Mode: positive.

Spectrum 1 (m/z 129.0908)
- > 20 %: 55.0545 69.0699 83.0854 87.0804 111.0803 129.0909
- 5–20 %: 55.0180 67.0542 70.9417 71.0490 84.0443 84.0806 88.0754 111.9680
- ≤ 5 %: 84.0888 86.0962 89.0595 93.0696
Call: Ion C7H13O2+, likely [M+H]+ of C7H12O2; structure open. Retention 6.7 min.
Assigned peaks: 55.0180 C3H3O+ (loss of C4H10O) | 55.0545 C4H7+ (loss of C3H6O2) | 67.0542 C5H7+ (loss of C2H6O2) | 69.0699 C5H9+ (loss of C2H4O2) | 71.0490 C4H7O+ (loss of C3H6O) | 83.0854 C6H11+ (loss of CH2O2) | 87.0804 C5H11O+ (loss of C2H2O) | 111.0803 C7H11O+ (loss of H2O) | 129.0909 C7H13O2+ (precursor)

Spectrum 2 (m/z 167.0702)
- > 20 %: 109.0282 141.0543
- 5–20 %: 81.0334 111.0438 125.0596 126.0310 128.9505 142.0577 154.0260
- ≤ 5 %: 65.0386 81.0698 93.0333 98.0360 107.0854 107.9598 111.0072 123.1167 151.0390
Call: The ion is C9H11O3+. Retention 5.3 min.
Assigned peaks: 81.0334 C5H5O+ (loss of C4H6O2) | 93.0333 C6H5O+ (loss of C3H6O2) | 109.0282 C6H5O2+ (loss of C3H6O) | 111.0438 C6H7O2+ (loss of C3H4O) | 125.0596 C7H9O2+ (loss of C2H2O) | 126.0310 C6H6O3+• | 141.0543 C7H9O3+ (loss of C2H2)

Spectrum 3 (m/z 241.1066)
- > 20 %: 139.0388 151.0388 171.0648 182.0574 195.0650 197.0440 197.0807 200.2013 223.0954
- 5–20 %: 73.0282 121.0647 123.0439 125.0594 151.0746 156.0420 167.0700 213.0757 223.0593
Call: Ion C12H17O5+, likely [M+H]+ of C12H16O5; structure open. Retention 7.1 min.
Assigned peaks: 73.0282 C3H5O2+ | 121.0647 C8H9O+ | 123.0439 C7H7O2+ | 125.0594 C7H9O2+ | 139.0388 C7H7O3+ | 151.0388 C8H7O3+ (loss of C4H10O2) | 151.0746 C9H11O2+ (loss of C3H6O3) | 156.0420 C7H8O4+• | 167.0700 C9H11O3+ (loss of C3H6O2) | 171.0648 C8H11O4+ (loss of C4H6O) | 182.0574 C9H10O4+• | 195.0650 C10H11O4+ (loss of C2H6O) | 197.0440 C9H9O5+ (loss of C3H8) | 197.0807 C10H13O4+ (loss of C2H4O) | 213.0757 C10H13O5+ (loss of C2H4) | 223.0954 C12H15O4+ (loss of H2O)

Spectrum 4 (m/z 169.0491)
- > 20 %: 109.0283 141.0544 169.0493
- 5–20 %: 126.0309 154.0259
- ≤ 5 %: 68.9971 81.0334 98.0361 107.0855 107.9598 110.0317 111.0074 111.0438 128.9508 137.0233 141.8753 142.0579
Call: Ion C8H9O4+, likely [M+H]+ of C8H8O4; structure open. Retention 5.0 min.
Possible structures for C8H8O4 [M+H]+ (probability): 2,6-Dimethoxyquinone, COC1=CC(=O)C=C(OC)C1=O (30%) | 2,5-Dimethoxy-1,4-benzoquinone, COC1=CC(=O)C(OC)=CC1=O (17%) | 4,5-dimethoxycyclohexa-3,5-diene-1,2-dione, COC1=CC(=O)C(=O)C=C1OC (9%) | 3,5-dimethoxycyclohexa-3,5-diene-1,2-dione, COC1=CC(=O)C(=O)C(OC)=C1 (5%) | other (39%)
Assigned peaks: 81.0334 C5H5O+ (loss of C3H4O3) | 109.0283 C6H5O2+ (loss of C2H4O2) | 126.0309 C6H6O3+• | 141.0544 C7H9O3+ (loss of CO) | 169.0493 C8H9O4+ (precursor)

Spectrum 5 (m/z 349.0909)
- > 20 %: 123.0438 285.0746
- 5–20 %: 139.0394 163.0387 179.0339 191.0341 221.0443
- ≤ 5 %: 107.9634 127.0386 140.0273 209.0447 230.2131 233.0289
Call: Ion C17H17O8+, likely [M+H]+ of C17H16O8; structure open. Class: Flavonoids. Retention 7.3 min.
Possible structures for C17H16O8 [M+H]+ (probability): Dryopteric acid, O=C(O)CC1c2c(O)cc(O)cc2OC(c2ccc(O)c(O)c2)C1O (14%) | other (86%)
Assigned peaks: 123.0438 C7H7O2+ | 139.0394 C7H7O3+ | 163.0387 C9H7O3+ | 179.0339 C9H7O4+ | 191.0341 C10H7O4+ | 221.0443 C11H9O5+ | 233.0289 C8H9O8+ | 285.0746 C16H13O5+ (loss of CH2O2 + H2O)

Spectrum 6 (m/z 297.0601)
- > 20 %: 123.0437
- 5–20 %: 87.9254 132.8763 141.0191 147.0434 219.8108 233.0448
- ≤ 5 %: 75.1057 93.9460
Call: The ion is C13H13O8+. Retention 5.9 min.
Assigned peaks: 123.0437 C7H7O2+ | 147.0434 C9H7O2+ | 233.0448 C12H9O5+ (loss of CH2O2 + H2O)

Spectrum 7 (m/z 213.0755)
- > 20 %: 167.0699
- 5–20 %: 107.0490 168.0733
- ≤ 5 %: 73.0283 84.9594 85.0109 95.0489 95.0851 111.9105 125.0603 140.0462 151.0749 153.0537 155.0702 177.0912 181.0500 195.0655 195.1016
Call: Ion C10H13O5+, likely [M+H]+ of C10H12O5; structure open. Retention 7.2 min.
Possible structures for C10H12O5 [M+H]+ (probability): Danielone, COc1cc(C(=O)CO)cc(OC)c1O (15%) | COc1cc(CC(=O)O)cc(OC)c1O (4%) | other (81%)
Assigned peaks: 107.0490 C7H7O+ | 167.0699 C9H11O3+ (loss of CH2O2) | 181.0500 C9H9O4+ (loss of CH4O)

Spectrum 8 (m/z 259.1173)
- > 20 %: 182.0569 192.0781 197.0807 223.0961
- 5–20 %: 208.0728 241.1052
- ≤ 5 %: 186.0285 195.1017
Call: Ion C12H19O6+, likely [M+H]+ of C12H18O6; structure open. Class: Phenols. Retention 7.1 min.
Possible structures for C12H18O6 [M+H]+ (probability): COc1cc(CC(O)CO)c(O)c(OC)c1OC (in silico) (21%) | other (79%)
Assigned peaks: 182.0569 C9H10O4+• | 192.0781 C11H12O3+• | 195.1017 C11H15O3+ (loss of CH2O2 + H2O) | 197.0807 C10H13O4+ (loss of C2H6O2) | 223.0961 C12H15O4+ (loss of 2 H2O)

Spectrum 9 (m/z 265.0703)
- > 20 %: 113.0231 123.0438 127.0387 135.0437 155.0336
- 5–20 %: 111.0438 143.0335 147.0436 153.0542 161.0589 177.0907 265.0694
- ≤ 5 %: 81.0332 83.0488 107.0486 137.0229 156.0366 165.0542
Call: The ion is C13H13O6+. Retention 6.0 min.
Assigned peaks: 111.0438 C6H7O2+ | 113.0231 C5H5O3+ | 123.0438 C7H7O2+ | 127.0387 C6H7O3+ | 135.0437 C8H7O2+ | 143.0335 C6H7O4+ | 147.0436 C9H7O2+ | 153.0542 C8H9O3+ | 155.0336 C7H7O4+ | 161.0589 C10H9O2+ | 177.0907 C11H13O2+ (loss of C2O4) | 265.0694 C13H13O6+ (precursor)

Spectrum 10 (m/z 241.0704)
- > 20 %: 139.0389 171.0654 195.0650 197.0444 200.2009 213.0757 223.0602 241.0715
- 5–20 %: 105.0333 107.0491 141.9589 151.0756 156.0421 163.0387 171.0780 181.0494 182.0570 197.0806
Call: Ion C11H13O6+, likely [M+H]+ of C11H12O6; structure open. Retention 7.0 min.
Assigned peaks: 105.0333 C7H5O+ | 107.0491 C7H7O+ | 139.0389 C7H7O3+ | 151.0756 C9H11O2+ (loss of C2H2O4) | 156.0421 C7H8O4+• | 163.0387 C9H7O3+ (loss of C2H6O3) | 171.0654 C8H11O4+ (loss of C3H2O2) | 181.0494 C9H9O4+ (loss of C2H4O2) | 182.0570 C9H10O4+• | 195.0650 C10H11O4+ (loss of CH2O2) | 197.0444 C9H9O5+ (loss of C2H4O) | 197.0806 C10H13O4+ (loss of CO2) | 213.0757 C10H13O5+ (loss of CO) | 223.0602 C11H11O5+ (loss of H2O) | 241.0715 C11H13O6+ (precursor)

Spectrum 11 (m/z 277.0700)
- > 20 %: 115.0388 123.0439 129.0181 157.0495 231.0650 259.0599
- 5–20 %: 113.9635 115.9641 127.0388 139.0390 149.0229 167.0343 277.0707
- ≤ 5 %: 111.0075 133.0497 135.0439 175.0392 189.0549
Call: Ion C14H13O6+, likely [M+H]+ of C14H12O6; structure open. Retention 5.1 min.
Assigned peaks: 115.0388 C5H7O3+ | 123.0439 C7H7O2+ | 127.0388 C6H7O3+ | 129.0181 C5H5O4+ | 139.0390 C7H7O3+ | 149.0229 C8H5O3+ | 157.0495 C7H9O4+ | 167.0343 C8H7O4+ | 231.0650 C13H11O4+ (loss of CH2O2) | 259.0599 C14H11O5+ (loss of H2O) | 277.0707 C14H13O6+ (precursor)

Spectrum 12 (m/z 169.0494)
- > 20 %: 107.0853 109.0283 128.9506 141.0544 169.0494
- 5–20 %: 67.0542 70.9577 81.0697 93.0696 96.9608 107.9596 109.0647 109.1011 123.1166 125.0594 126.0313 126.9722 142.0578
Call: Ion C8H9O4+, likely [M+H]+ of C8H8O4; structure open. Retention 6.5 min.
Possible structures for C8H8O4 [M+H]+ (probability): 2,6-Dimethoxyquinone, COC1=CC(=O)C=C(OC)C1=O (16%) | 2,5-Dimethoxy-1,4-benzoquinone, COC1=CC(=O)C(OC)=CC1=O (10%) | 4,5-dimethoxycyclohexa-3,5-diene-1,2-dione, COC1=CC(=O)C(=O)C=C1OC (4%) | 3,5-dimethoxycyclohexa-3,5-diene-1,2-dione, COC1=CC(=O)C(=O)C(OC)=C1 (4%) | other (66%)
Assigned peaks: 67.0542 C5H7+ | 81.0697 C6H9+ (loss of C2O4) | 109.0283 C6H5O2+ (loss of C2H4O2) | 125.0594 C7H9O2+ (loss of CO2) | 126.0313 C6H6O3+• | 141.0544 C7H9O3+ (loss of CO) | 169.0494 C8H9O4+ (precursor)

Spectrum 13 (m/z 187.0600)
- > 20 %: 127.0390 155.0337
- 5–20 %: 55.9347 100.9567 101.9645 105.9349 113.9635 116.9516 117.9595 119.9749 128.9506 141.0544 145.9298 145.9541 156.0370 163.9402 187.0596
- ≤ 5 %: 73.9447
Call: Ion C8H11O5+, likely [M+H]+ of C8H10O5; structure open. Retention 5.0 min.
Possible structures for C8H10O5 [M+H]+ (probability): methyl 2-(3-methoxy-5-oxo-2H-furan-2-yl)acetate, COC(=O)CC1OC(=O)C=C1OC (32%) | methyl 5-hydroxy-4,5-dimethyl-2-oxofuran-3-carboxylate, COC(=O)C1=C(C)C(C)(O)OC1=O (4%) | other (64%)
Assigned peaks: 127.0390 C6H7O3+ (loss of C2H4O2) | 141.0544 C7H9O3+ (loss of CH2O2) | 155.0337 C7H7O4+ (loss of CH4O) | 187.0596 C8H11O5+ (precursor)

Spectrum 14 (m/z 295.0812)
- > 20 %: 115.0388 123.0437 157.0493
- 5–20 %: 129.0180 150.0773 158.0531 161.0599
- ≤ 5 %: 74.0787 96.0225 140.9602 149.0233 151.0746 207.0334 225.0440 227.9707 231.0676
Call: The ion is C14H15O7+. Retention 5.4 min.
Assigned peaks: 115.0388 C5H7O3+ | 123.0437 C7H7O2+ | 129.0180 C5H5O4+ | 149.0233 C8H5O3+ | 157.0493 C7H9O4+ | 161.0599 C10H9O2+

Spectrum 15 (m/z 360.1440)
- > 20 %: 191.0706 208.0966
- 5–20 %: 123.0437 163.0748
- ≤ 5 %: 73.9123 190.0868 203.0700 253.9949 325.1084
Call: Ion C19H22NO6+, likely [M+H]+ of C19H21NO6; structure open. Class: Flavonoids. Retention 6.7 min.
Possible structures for C19H21NO6 [M+H]+ (probability): Oc1ccc(C2Oc3cc(O)c(C4CCCN4)c(O)c3CC2O)cc1O (in silico) (12%) | Oc1ccc(C2Oc3c(c(O)cc(O)c3C3CCCN3)CC2O)cc1O (in silico) (3%) | other (85%)
Assigned peaks: 123.0437 C7H7O2+ | 163.0748 C10H11O2+ | 191.0706 C11H11O3+ | 208.0966 C11H14NO3+ | 325.1084 C19H17O5+ (loss of H2O + NH3)

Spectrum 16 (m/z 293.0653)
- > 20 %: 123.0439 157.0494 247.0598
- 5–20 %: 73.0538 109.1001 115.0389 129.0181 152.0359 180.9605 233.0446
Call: The ion is C14H13O7+. Retention 6.4 min.
Assigned peaks: 115.0389 C5H7O3+ | 123.0439 C7H7O2+ | 129.0181 C5H5O4+ | 157.0494 C7H9O4+ | 233.0446 C12H9O5+ (loss of C2H4O2) | 247.0598 C13H11O5+ (loss of CH2O2)

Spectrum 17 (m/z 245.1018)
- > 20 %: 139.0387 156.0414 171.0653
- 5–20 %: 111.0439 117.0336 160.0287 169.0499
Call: Ion C11H17O6+, likely [M+H]+ of C11H16O6; structure open. Retention 5.0 min.
Possible structures for C11H16O6 [M+H]+ (probability): 3-(4-hydroxy-3,5-dimethoxyphenoxy)propane-1,2-diol, COc1cc(OCC(O)CO)cc(OC)c1O (15%) | COc1cc(O)cc(OC)c1OCC(O)CO (in silico) (3%) | other (82%)
Assigned peaks: 111.0439 C6H7O2+ | 117.0336 C8H5O+ | 139.0387 C7H7O3+ | 156.0414 C7H8O4+• | 169.0499 C8H9O4+ (loss of C3H8O2) | 171.0653 C8H11O4+ (loss of C3H6O2)

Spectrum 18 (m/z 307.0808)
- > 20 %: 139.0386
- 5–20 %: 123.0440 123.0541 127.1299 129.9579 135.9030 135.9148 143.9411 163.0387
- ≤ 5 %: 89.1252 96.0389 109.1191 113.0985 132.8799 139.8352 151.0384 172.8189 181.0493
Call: The ion is C15H15O7+. This ion alone may not settle the call. Retention 7.1 min.
Assigned peaks: 123.0440 C7H7O2+ | 139.0386 C7H7O3+ | 163.0387 C9H7O3+

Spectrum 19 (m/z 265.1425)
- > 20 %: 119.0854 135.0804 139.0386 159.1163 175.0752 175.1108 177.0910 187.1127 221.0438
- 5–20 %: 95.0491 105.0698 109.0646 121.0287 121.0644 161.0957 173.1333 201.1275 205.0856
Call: Ion C15H21O4+, likely [M+H]+ of C15H20O4; structure open. Retention 7.1 min.
Assigned peaks: 95.0491 C6H7O+ | 105.0698 C8H9+ | 109.0646 C7H9O+ | 119.0854 C9H11+ | 121.0287 C7H5O2+ | 121.0644 C8H9O+ | 135.0804 C9H11O+ | 139.0386 C7H7O3+ | 159.1163 C12H15+ | 161.0957 C11H13O+ | 173.1333 C13H17+ (loss of C2H4O4) | 175.0752 C11H11O2+ (loss of C4H10O2) | 175.1108 C12H15O+ (loss of C3H6O3) | 177.0910 C11H13O2+ (loss of C4H8O2) | 201.1275 C14H17O+ (loss of CH2O2 + H2O) | 205.0856 C12H13O3+ (loss of C3H8O)

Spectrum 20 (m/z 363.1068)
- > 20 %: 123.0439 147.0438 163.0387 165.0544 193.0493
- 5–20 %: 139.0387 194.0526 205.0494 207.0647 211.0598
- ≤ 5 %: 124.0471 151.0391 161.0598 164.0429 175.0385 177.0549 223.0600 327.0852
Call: The ion is C18H19O8+. Retention 6.7 min.
Assigned peaks: 123.0439 C7H7O2+ | 139.0387 C7H7O3+ | 147.0438 C9H7O2+ | 161.0598 C10H9O2+ | 163.0387 C9H7O3+ | 165.0544 C9H9O3+ | 175.0385 C10H7O3+ | 193.0493 C10H9O4+ | 205.0494 C11H9O4+ | 207.0647 C11H11O4+ | 211.0598 C10H11O5+ | 327.0852 C18H15O6+ (loss of 2 H2O)

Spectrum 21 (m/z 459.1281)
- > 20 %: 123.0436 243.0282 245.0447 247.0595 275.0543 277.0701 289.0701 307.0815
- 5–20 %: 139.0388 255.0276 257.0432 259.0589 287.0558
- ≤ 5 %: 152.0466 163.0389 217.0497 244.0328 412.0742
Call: The ion is C23H23O10+. Retention 7.0 min.
Assigned peaks: 123.0436 C7H7O2+ | 139.0388 C7H7O3+ | 163.0389 C9H7O3+ | 217.0497 C12H9O4+ | 243.0282 C13H7O5+ | 245.0447 C13H9O5+ | 247.0595 C13H11O5+ | 257.0432 C14H9O5+ | 259.0589 C14H11O5+ | 275.0543 C14H11O6+ | 277.0701 C14H13O6+ | 287.0558 C15H11O6+ | 289.0701 C15H13O6+ | 307.0815 C15H15O7+

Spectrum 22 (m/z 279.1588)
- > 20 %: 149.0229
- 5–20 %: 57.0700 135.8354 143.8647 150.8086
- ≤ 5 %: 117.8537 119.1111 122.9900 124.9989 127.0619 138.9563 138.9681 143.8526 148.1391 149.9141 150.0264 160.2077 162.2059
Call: Ion C16H23O4+, likely [M+H]+ of C16H22O4; structure open. Class: Benzene and substituted derivatives. Retention 5.6 min.
Possible structures for C16H22O4 [M+H]+ (probability): Dibutyl phthalate, CCCCOC(=O)c1ccccc1C(=O)OCCCC (43%) | Diisobutyl phthalate, CC(C)COC(=O)c1ccccc1C(=O)OCC(C)C (9%) | MEHP, CCCCC(CC)COC(=O)c1ccccc1C(=O)O (4%) | Octyl hydrogen phthalate, CCCCCCCCOC(=O)c1ccccc1C(=O)O (4%) | other (40%)
Assigned peaks: 57.0700 C4H9+ | 149.0229 C8H5O3+

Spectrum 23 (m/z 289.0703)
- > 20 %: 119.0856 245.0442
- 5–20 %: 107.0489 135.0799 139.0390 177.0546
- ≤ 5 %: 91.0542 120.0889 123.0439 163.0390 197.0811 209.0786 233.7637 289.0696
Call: Ion C15H13O6+, likely [M+H]+ of C15H12O6; structure open. Retention 5.2 min.
Assigned peaks: 91.0542 C7H7+ | 107.0489 C7H7O+ | 123.0439 C7H7O2+ | 139.0390 C7H7O3+ | 163.0390 C9H7O3+ | 177.0546 C10H9O3+ | 245.0442 C13H9O5+ (loss of C2H4O) | 289.0696 C15H13O6+ (precursor)

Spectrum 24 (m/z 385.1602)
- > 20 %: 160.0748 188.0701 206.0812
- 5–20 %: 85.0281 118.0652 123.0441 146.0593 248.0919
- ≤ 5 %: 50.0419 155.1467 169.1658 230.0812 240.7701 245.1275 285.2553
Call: Ion C17H25N2O8+, likely [M+NH4]+ of C17H21NO8; structure open. Class: Indoles and derivatives. Retention 6.5 min.
Possible structures for C17H21NO8 [M+NH4]+ (probability): O=C(O)C(Cc1c[nH]c2ccccc12)OC1OC(CO)C(O)C(O)C1O (in silico) (12%) | other (88%)
Assigned peaks: 85.0281 C4H5O2+ | 118.0652 C8H8N+ | 123.0441 C7H7O2+ | 146.0593 C9H8NO+ | 160.0748 C10H10NO+ | 188.0701 C11H10NO2+ | 206.0812 C11H12NO3+ | 245.1275 C14H17N2O2+ | 248.0919 C13H14NO4+

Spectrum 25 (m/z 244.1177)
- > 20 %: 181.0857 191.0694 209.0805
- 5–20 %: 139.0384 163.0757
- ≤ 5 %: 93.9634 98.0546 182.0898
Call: Ion C11H18NO5+, likely [M+NH4]+ of C11H14O5; structure open. Retention 7.0 min.
Assigned peaks: 139.0384 C7H7O3+ | 163.0757 C10H11O2+ (loss of CH7NO3) | 181.0857 C10H13O3+ (loss of CH5NO2) | 191.0694 C11H11O3+ (loss of 2 H2O + NH3) | 209.0805 C11H13O4+ (loss of H2O + NH3)

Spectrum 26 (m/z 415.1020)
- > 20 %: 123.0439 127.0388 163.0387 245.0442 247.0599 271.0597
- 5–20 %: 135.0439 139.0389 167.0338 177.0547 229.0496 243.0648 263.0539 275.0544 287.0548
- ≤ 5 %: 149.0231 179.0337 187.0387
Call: Ion C21H19O9+, likely [M+H]+ of C21H18O9; structure open. Class: Flavonoids. Retention 7.0 min.
Possible structures for C21H18O9 [M+H]+ (probability): Prodelphinidin B6, Oc1cc(O)c(C2c3c(O)cc(O)cc3OC(c3ccc(O)c(O)c3)C2O)c(O)c1 (47%) | Oc1cc(O)cc(OC2c3c(O)cc(O)cc3OC(c3ccc(O)c(O)c3)C2O)c1 (11%) | Oc1cc(O)c(C2c3ccc(O)c(O)c3OC(c3ccc(O)c(O)c3)C2O)c(O)c1 (5%) | O=C1CC(=O)C2C(=O)C1C(c1ccc(O)c(O)c1)C(O)C2c1c(O)cc(O)cc1O (4%) | other (33%)
Assigned peaks: 123.0439 C7H7O2+ | 127.0388 C6H7O3+ | 135.0439 C8H7O2+ | 139.0389 C7H7O3+ | 163.0387 C9H7O3+ | 167.0338 C8H7O4+ | 177.0547 C10H9O3+ | 179.0337 C9H7O4+ | 187.0387 C11H7O3+ | 229.0496 C13H9O4+ | 243.0648 C14H11O4+ | 245.0442 C13H9O5+ | 247.0599 C13H11O5+ | 263.0539 C13H11O6+ | 271.0597 C15H11O5+ | 275.0544 C14H11O6+ | 287.0548 C15H11O6+

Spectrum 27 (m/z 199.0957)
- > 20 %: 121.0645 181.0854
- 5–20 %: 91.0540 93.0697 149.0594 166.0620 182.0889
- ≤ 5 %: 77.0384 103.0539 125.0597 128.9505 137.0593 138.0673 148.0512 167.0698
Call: Ion C10H15O4+, likely [M+H]+ of C10H14O4; structure open. Class: Phenols. Retention 6.1 min.
Assigned peaks: 91.0540 C7H7+ | 93.0697 C7H9+ | 121.0645 C8H9O+ (loss of C2H6O3) | 149.0594 C9H9O2+ (loss of CH6O2) | 166.0620 C9H10O3+• | 181.0854 C10H13O3+ (loss of H2O)

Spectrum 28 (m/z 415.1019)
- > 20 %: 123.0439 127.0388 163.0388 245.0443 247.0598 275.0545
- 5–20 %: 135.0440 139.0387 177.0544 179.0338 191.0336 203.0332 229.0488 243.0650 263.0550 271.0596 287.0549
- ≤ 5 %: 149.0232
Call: Ion C21H19O9+, likely [M+H]+ of C21H18O9; structure open. Class: Flavonoids. Retention 6.7 min.
Possible structures for C21H18O9 [M+H]+ (probability): Prodelphinidin B6, Oc1cc(O)c(C2c3c(O)cc(O)cc3OC(c3ccc(O)c(O)c3)C2O)c(O)c1 (47%) | Oc1cc(O)cc(OC2c3c(O)cc(O)cc3OC(c3ccc(O)c(O)c3)C2O)c1 (11%) | Oc1cc(O)c(C2c3ccc(O)c(O)c3OC(c3ccc(O)c(O)c3)C2O)c(O)c1 (5%) | O=C1CC(=O)C2C(=O)C1C(c1ccc(O)c(O)c1)C(O)C2c1c(O)cc(O)cc1O (4%) | other (33%)
Assigned peaks: 123.0439 C7H7O2+ | 127.0388 C6H7O3+ | 135.0440 C8H7O2+ | 139.0387 C7H7O3+ | 149.0232 C8H5O3+ | 163.0388 C9H7O3+ | 177.0544 C10H9O3+ | 179.0338 C9H7O4+ | 191.0336 C10H7O4+ | 203.0332 C11H7O4+ | 229.0488 C13H9O4+ | 243.0650 C14H11O4+ | 245.0443 C13H9O5+ | 247.0598 C13H11O5+ | 263.0550 C13H11O6+ | 271.0596 C15H11O5+ | 275.0545 C14H11O6+ | 287.0549 C15H11O6+

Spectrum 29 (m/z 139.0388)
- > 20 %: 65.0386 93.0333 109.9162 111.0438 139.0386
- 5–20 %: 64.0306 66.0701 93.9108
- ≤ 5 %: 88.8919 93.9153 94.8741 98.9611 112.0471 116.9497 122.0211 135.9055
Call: Ion C7H7O3+, likely [M+H]+ of C7H6O3; structure open. Retention 5.6 min.
Possible structures for C7H6O3 [M+H]+ (probability): 3,4-Dihydroxybenzaldehyde, O=Cc1ccc(O)c(O)c1 (13%) | 2,5-Dihydroxybenzaldehyde, O=Cc1cc(O)ccc1O (4%) | 2,3-Dihydroxybenzaldehyde, O=Cc1cccc(O)c1O (4%) | 5,6-dihydro-4H-cyclopenta[c]furan-1,3-dione, O=C1OC(=O)C2=C1CCC2 (4%) | other (75%)
Assigned peaks: 65.0386 C5H5+ (loss of C2H2O3) | 93.0333 C6H5O+ (loss of CH2O2) | 111.0438 C6H7O2+ (loss of CO) | 139.0386 C7H7O3+ (precursor)

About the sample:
Listed for the study as a whole: Bacteria, Fungi
Instrument: Q Exactive Plus
Preparation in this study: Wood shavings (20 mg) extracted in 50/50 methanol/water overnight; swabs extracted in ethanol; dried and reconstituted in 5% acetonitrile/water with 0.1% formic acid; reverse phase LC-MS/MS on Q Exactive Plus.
Run details: extract: 50% methanol soak; method: reverse phase LC-MS/MS, Q Exactive Plus; material: wood shavings extract
Study: Chemical composition of material extractives influences microbial growth and dynamics on wetted wood materials
